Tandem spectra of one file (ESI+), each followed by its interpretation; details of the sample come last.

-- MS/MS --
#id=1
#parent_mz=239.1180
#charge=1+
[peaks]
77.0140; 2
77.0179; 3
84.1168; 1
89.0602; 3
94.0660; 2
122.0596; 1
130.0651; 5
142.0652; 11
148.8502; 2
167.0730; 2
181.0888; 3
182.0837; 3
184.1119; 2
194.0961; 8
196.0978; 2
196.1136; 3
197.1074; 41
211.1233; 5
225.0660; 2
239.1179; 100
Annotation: Ion formula C15H15N2O+; adduct and structure open. Class: Indoles and derivatives. Estimated probability 1.00. It comes off at 5.2 min.
Assigned peaks: m/z 239.1179 C15H15N2O+ precursor | m/z 211.1233 C14H15N2+ | m/z 197.1074 C13H13N2+ | m/z 194.0961 C14H12N+ | m/z 184.1119 C13H14N+ | m/z 142.0652 C10H8N+ | m/z 130.0651 C9H8N+ | m/z 94.0660 C6H8N+ | m/z 77.0140 C4HN2+

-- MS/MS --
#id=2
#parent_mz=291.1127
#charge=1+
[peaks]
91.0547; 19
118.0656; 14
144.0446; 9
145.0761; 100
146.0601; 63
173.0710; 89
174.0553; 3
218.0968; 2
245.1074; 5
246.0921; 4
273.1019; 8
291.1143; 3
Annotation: Ion formula C18H15N2O2+; adduct and structure open. Estimated probability 1.00. It comes off at 5.4 min.
Assigned peaks: m/z 291.1143 C18H15N2O2+ precursor | m/z 273.1019 C18H13N2O+ | m/z 245.1074 C17H13N2+ | m/z 173.0710 C10H9N2O+ | m/z 146.0601 C9H8NO+ | m/z 145.0761 C9H9N2+ | m/z 144.0446 C9H6NO+ | m/z 118.0656 C8H8N+ | m/z 91.0547 C7H7+

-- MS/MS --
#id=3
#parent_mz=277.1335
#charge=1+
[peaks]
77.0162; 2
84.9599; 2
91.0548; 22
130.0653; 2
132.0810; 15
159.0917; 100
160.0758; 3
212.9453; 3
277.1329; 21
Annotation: Ion formula C18H17N2O+; adduct and structure open. Estimated probability 0.99. It comes off at 5.5 min.
Assigned peaks: m/z 277.1329 C18H17N2O+ precursor | m/z 159.0917 C10H11N2+ | m/z 132.0810 C9H10N+ | m/z 91.0548 C7H7+

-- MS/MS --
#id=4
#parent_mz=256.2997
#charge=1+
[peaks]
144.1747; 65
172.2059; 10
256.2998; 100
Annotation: Ion formula C17H38N+; adduct and structure open. Class: Organonitrogen compounds. Estimated probability 1.00. It comes off at 5.8 min.
Assigned peaks: m/z 256.2998 C17H38N+ precursor | m/z 172.2059 C11H26N+ | m/z 144.1747 C9H22N+

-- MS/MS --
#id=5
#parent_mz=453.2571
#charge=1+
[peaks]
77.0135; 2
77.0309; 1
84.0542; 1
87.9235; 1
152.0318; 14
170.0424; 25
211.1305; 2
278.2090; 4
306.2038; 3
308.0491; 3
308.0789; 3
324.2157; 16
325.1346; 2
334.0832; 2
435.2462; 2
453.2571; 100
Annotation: C21H38N2NaO7+; most likely C21H38N2O7 as [M+Na]+. No structure assigned. Estimated probability 0.98. It comes off at 5.9 min.
Assigned peaks: m/z 453.2571 C21H38N2NaO7+ precursor | m/z 435.2462 C21H36N2NaO6+ | m/z 324.2157 C16H31NNaO4+ | m/z 306.2038 C16H29NNaO3+ | m/z 278.2090 C15H29NNaO2+ | m/z 211.1305 C10H20NaO3+ | m/z 170.0424 C5H9NNaO4+ | m/z 152.0318 C5H7NNaO3+ | m/z 77.0135 C4HN2+
Chance of each structure for C21H38N2O7 [M+Na]+: CCCCCCCC(O)CC(=O)NC(CC(C)C)C(=O)NC(CCC(=O)O)C(=O)O (in silico): 10% | CCCCCCCC(O)CC(=O)NC(C(=O)NC(CCC(=O)O)C(=O)O)C(C)CC (in silico): 5% | none of these: 85%

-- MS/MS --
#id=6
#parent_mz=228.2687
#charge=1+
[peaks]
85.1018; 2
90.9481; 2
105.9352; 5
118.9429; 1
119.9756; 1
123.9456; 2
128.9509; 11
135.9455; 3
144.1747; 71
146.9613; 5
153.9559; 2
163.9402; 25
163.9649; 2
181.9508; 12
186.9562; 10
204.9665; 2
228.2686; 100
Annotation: Ion formula C15H34N+; adduct and structure open. Class: Organonitrogen compounds. Estimated probability 0.99. It comes off at 5.2 min.
Assigned peaks: m/z 228.2686 C15H34N+ precursor | m/z 144.1747 C9H22N+

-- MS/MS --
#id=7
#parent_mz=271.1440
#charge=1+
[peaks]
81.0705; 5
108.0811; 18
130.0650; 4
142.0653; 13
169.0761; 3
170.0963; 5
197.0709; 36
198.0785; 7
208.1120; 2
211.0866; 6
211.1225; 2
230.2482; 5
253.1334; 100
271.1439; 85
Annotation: C16H19N2O2+; most likely C16H18N2O2 as [M+H]+. No structure assigned. Estimated probability 0.90. It comes off at 5.9 min.
Assigned peaks: m/z 271.1439 C16H19N2O2+ precursor | m/z 253.1334 C16H17N2O+ | m/z 211.0866 C13H11N2O+ | m/z 197.0709 C12H9N2O+ | m/z 170.0963 C12H12N+ | m/z 142.0653 C10H8N+ | m/z 130.0650 C9H8N+ | m/z 108.0811 C7H10N+ | m/z 81.0705 C6H9+

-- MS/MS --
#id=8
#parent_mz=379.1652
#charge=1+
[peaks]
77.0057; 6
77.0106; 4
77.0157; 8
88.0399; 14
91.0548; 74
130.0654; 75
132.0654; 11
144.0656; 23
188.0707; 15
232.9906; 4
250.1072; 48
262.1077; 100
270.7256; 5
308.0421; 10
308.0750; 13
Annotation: C22H23N2O4+; most likely C22H22N2O4 as [M+H]+. No structure assigned. Estimated probability 0.91. It comes off at 5.2 min.
Assigned peaks: m/z 262.1077 C14H16NO4+ | m/z 250.1072 C13H16NO4+ | m/z 188.0707 C11H10NO2+ | m/z 144.0656 C6H10NO3+ | m/z 132.0654 C5H10NO3+ | m/z 130.0654 C9H8N+ | m/z 91.0548 C7H7+ | m/z 88.0399 C3H6NO2+

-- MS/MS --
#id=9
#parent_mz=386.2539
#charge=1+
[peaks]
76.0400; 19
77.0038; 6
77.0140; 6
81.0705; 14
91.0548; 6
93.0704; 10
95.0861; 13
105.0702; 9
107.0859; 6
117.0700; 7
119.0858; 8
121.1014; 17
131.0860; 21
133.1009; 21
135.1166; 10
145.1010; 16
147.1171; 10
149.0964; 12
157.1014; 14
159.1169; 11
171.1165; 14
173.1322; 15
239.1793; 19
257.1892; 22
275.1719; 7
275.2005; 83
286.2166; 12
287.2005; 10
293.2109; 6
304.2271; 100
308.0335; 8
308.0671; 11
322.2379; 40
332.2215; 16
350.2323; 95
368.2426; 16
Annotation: C20H36NO6+; most likely C20H35NO6 as [M+H]+. No structure assigned. Class: Carboxylic acids and derivatives. Estimated probability 0.95. It comes off at 5.6 min.
Assigned peaks: m/z 350.2323 C20H32NO4+ | m/z 322.2379 C19H32NO3+ | m/z 304.2271 C19H30NO2+ | m/z 293.2109 C18H29O3+ | m/z 287.2005 C19H27O2+ | m/z 286.2166 C19H28NO+ | m/z 275.2005 C18H27O2+ | m/z 239.1793 C18H23+ | m/z 173.1322 C13H17+ | m/z 171.1165 C13H15+ | m/z 159.1169 C12H15+ | m/z 157.1014 C12H13+ | m/z 149.0964 C10H13O+ | m/z 147.1171 C11H15+ | m/z 145.1010 C11H13+ | m/z 135.1166 C10H15+ | m/z 133.1009 C10H13+ | m/z 131.0860 C10H11+ | m/z 121.1014 C9H13+ | m/z 119.0858 C9H11+ | m/z 117.0700 C9H9+ | m/z 107.0859 C8H11+ | m/z 105.0702 C8H9+ | m/z 95.0861 C7H11+ | m/z 93.0704 C7H9+ | m/z 91.0548 C7H7+ | m/z 81.0705 C6H9+ | m/z 76.0400 C2H6NO2+

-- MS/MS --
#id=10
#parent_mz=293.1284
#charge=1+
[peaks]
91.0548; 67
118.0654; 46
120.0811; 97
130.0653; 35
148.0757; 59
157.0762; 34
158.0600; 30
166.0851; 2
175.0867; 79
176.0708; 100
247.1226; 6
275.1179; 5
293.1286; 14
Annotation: C18H17N2O2+; most likely C18H16N2O2 as [M+H]+. No structure assigned. Estimated probability 0.98. It comes off at 5.7 min.
Assigned peaks: m/z 293.1286 C18H17N2O2+ precursor | m/z 275.1179 C18H15N2O+ | m/z 247.1226 C17H15N2+ | m/z 176.0708 C10H10NO2+ | m/z 175.0867 C10H11N2O+ | m/z 158.0600 C10H8NO+ | m/z 157.0762 C10H9N2+ | m/z 148.0757 C9H10NO+ | m/z 130.0653 C9H8N+ | m/z 120.0811 C8H10N+ | m/z 118.0654 C8H8N+ | m/z 91.0548 C7H7+

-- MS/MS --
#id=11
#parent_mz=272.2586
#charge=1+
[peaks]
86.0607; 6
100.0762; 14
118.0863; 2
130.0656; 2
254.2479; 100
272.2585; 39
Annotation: C16H34NO2+; most likely C16H33NO2 as [M+H]+. No structure assigned. Estimated probability 0.81. It comes off at 5.5 min.
Assigned peaks: m/z 272.2585 C16H34NO2+ precursor | m/z 254.2479 C16H32NO+ | m/z 100.0762 C5H10NO+ | m/z 86.0607 C4H8NO+
Chance of each structure for C16H33NO2 [M+H]+: CCCCCCCCCCCCN1CCOC(O)C1 (in silico): 11% | none of these: 89%

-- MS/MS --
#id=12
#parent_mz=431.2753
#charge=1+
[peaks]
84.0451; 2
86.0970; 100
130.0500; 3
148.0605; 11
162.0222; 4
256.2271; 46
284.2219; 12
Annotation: C21H39N2O7+; most likely C21H38N2O7 as [M+H]+. No structure assigned. Estimated probability 0.99. It comes off at 5.9 min.
Assigned peaks: m/z 284.2219 C16H30NO3+ | m/z 256.2271 C15H30NO2+ | m/z 148.0605 C5H10NO4+ | m/z 86.0970 C5H12N+

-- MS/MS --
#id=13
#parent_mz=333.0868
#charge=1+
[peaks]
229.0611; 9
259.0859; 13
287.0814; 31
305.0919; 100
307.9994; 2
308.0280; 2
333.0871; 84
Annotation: C19H13N2O4+; most likely C19H12N2O4 as [M+H]+. No structure assigned. Class: Harmala alkaloids. Estimated probability 1.00. It comes off at 6.1 min.
Assigned peaks: m/z 333.0871 C19H13N2O4+ precursor | m/z 305.0919 C18H13N2O3+ | m/z 287.0814 C18H11N2O2+ | m/z 229.0611 C12H9N2O3+
Chance of each structure for C19H12N2O4 [M+H]+: O=C(O)c1cc2c([nH]c3ccccc32)c(C(=O)c2ccc(O)cc2)n1 (in silico): 18% | none of these: 82%

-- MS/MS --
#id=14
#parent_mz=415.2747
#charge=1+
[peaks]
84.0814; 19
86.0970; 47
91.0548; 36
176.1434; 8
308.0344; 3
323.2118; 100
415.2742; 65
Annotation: C28H35N2O+; most likely C28H35N2O as [M]+. No structure assigned. Estimated probability 0.93. It comes off at 5.6 min.
Assigned peaks: m/z 415.2742 C28H35N2O+ precursor | m/z 323.2118 C21H27N2O+ | m/z 176.1434 C12H18N+ | m/z 91.0548 C7H7+ | m/z 86.0970 C5H12N+ | m/z 84.0814 C5H10N+

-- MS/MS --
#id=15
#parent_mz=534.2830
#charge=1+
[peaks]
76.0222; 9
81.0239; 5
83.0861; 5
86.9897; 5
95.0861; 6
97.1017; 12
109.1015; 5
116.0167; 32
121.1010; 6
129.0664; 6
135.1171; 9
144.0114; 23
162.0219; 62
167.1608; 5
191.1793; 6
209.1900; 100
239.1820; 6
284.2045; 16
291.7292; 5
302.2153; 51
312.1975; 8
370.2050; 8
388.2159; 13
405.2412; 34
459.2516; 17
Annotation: C24H44N3O8S+; most likely C24H43N3O8S as [M+H]+. No structure assigned. Class: Carboxylic acids and derivatives. Estimated probability 0.98. It comes off at 6.1 min.
Assigned peaks: m/z 388.2159 C19H34NO5S+ | m/z 370.2050 C19H32NO4S+ | m/z 302.2153 C16H32NO2S+ | m/z 284.2045 C16H30NOS+ | m/z 209.1900 C14H25O+ | m/z 191.1793 C14H23+ | m/z 162.0219 C5H8NO3S+ | m/z 144.0114 C5H6NO2S+ | m/z 135.1171 C10H15+ | m/z 129.0664 C5H9N2O2+ | m/z 121.1010 C9H13+ | m/z 116.0167 C4H6NOS+ | m/z 109.1015 C8H13+ | m/z 97.1017 C7H13+ | m/z 95.0861 C7H11+ | m/z 86.9897 C3H3OS+ | m/z 83.0861 C6H11+ | m/z 76.0222 C2H6NS+
Chance of each structure for C24H43N3O8S [M+H]+: CCCCCCCCCCCC(CC(=O)O)SCC(NC(=O)CCC(N)C(=O)O)C(=O)NCC(=O)O (in silico): 13% | CCCCCCCCCCC(O)C(CC=O)SCC(NC(=O)CCC(N)C(=O)O)C(=O)NCC(=O)O: 6% | none of these: 81%

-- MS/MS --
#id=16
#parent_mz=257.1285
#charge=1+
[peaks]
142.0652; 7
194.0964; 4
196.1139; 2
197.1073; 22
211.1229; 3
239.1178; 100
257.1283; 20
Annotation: Ion formula C15H17N2O2+; adduct and structure open. Estimated probability 1.00. It comes off at 5.2 min.
Assigned peaks: m/z 257.1283 C15H17N2O2+ precursor | m/z 239.1178 C15H15N2O+ | m/z 197.1073 C13H13N2+ | m/z 142.0652 C10H8N+

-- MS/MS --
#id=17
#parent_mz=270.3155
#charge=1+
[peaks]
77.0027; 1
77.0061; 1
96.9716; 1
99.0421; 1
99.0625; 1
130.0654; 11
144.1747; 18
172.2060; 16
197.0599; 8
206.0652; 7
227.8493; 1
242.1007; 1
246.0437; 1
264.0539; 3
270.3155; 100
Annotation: Ion formula C18H40N+; adduct and structure open. Class: Organonitrogen compounds. Estimated probability 0.92. It comes off at 6.2 min.
Assigned peaks: m/z 270.3155 C18H40N+ precursor | m/z 172.2060 C11H26N+ | m/z 144.1747 C9H22N+

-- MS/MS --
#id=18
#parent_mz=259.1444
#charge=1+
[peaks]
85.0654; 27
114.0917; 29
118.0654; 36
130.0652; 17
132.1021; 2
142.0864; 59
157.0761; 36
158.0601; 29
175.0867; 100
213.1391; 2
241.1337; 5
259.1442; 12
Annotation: C15H19N2O2+; most likely C15H18N2O2 as [M+H]+. No structure assigned. Class: Indoles and derivatives. Estimated probability 0.99. It comes off at 5.3 min.
Assigned peaks: m/z 259.1442 C15H19N2O2+ precursor | m/z 241.1337 C15H17N2O+ | m/z 175.0867 C10H11N2O+ | m/z 158.0601 C10H8NO+ | m/z 157.0761 C10H9N2+ | m/z 142.0864 C7H12NO2+ | m/z 130.0652 C9H8N+ | m/z 118.0654 C8H8N+ | m/z 114.0917 C6H12NO+ | m/z 85.0654 C5H9O+

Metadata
Organism or sample type: Pseudomonas sp.
Instrument: Q-Exactive
Strain: SBMP6
Study: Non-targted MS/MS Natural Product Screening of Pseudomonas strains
Tags: Natural Product Discovery, Pseudomonas, MS/MS
MassIVE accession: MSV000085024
